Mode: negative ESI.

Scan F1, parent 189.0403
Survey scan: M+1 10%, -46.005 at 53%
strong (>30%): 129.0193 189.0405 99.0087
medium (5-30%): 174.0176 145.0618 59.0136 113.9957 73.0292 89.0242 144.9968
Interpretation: The ion is C7H9O6-. Observed at 308 s. Collision energy 40.
Peaks: 59.0136: C2H3O2-; 73.0292: C3H5O2-; 89.0242: C3H5O3-; 99.0087: C4H3O3- loss of C3H6O3; 129.0193: C5H5O4- loss of C2H4O2; 174.0176: C6H6O6-•; 189.0405: C7H9O6- (precursor)

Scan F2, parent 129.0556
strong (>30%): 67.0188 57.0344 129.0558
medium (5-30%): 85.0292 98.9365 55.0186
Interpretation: The ion is C6H9O3-. Observed at 308 s. Collision energy 40.
Peaks: 55.0186: C3H3O- loss of C3H6O2; 57.0344: C3H5O- loss of C3H4O2; 67.0188: C4H3O- loss of C2H6O2; 85.0292: C4H5O2- loss of C2H4O; 129.0558: C6H9O3- (precursor)

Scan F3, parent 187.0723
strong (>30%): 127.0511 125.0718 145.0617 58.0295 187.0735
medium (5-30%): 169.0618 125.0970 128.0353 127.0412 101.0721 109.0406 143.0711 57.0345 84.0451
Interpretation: Aceglutamide, C7H12N2O4, [M-H]-, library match (level 2). SMILES CC(=O)NC(CCC(N)=O)C(=O)O. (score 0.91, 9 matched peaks). Observed at 308 s. Collision energy 40.
Peaks: 58.0295: C2H4NO-; 84.0451: C4H6NO-; 101.0721: C4H9N2O- loss of C3H2O3; 109.0406: C5H5N2O- loss of C2H6O3; 125.0718: C6H9N2O- loss of CH2O3; 127.0511: C5H7N2O2- loss of C2H4O2; 128.0353: C5H6NO3- loss of C2H5NO; 145.0617: C5H9N2O3- loss of C2H2O; 169.0618: C7H9N2O3- loss of H2O; 187.0735: C7H11N2O4- (precursor)

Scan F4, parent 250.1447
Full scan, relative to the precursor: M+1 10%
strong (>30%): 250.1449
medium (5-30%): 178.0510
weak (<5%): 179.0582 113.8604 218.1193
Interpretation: Likely formula C14H21NO3 ([M-H]-, ion C14H20NO3-). Observed at 308 s. Collision energy 40.
Peaks: 178.0510: C9H8NO3- loss of C5H12; 179.0582: C9H9NO3-•; 218.1193: C13H16NO2- loss of CH4O; 250.1449: C14H20NO3- (precursor)

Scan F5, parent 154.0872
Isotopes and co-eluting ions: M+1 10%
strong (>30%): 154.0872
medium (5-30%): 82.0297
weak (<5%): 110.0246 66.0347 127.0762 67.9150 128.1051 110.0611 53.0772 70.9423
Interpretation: The ion is C8H12NO2-. Observed at 310 s. Collision energy 40.
Possible structures for C8H13NO2 [M-H]- (probability): 0.11 2-isocyano-2-methylhexanoic acid, [C-]#[N+]C(C)(CCCC)C(=O)O; 0.89 something else
Peaks: 66.0347: C4H4N- loss of C4H8O2; 82.0297: C4H4NO- loss of C4H8O; 110.0246: C5H4NO2- loss of C3H8; 110.0611: C6H8NO- loss of C2H4O; 127.0762: C7H11O2- loss of HCN; 154.0872: C8H12NO2- (precursor)

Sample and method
Instrument: Thermo Q Exactive HF-X Orbitrap
Study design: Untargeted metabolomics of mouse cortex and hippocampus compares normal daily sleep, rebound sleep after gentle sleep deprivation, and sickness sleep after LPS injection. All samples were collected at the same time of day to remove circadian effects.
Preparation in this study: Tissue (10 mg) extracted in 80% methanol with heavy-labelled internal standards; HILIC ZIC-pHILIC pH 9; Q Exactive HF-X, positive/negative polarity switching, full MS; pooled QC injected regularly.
This injection: run type: pooled QC; method: data-dependent MS/MS, negative mode; chromatography: HILIC; SeQuant ZIC- pHILIC (150 x 2.1mm,5um); material: Brain
Study: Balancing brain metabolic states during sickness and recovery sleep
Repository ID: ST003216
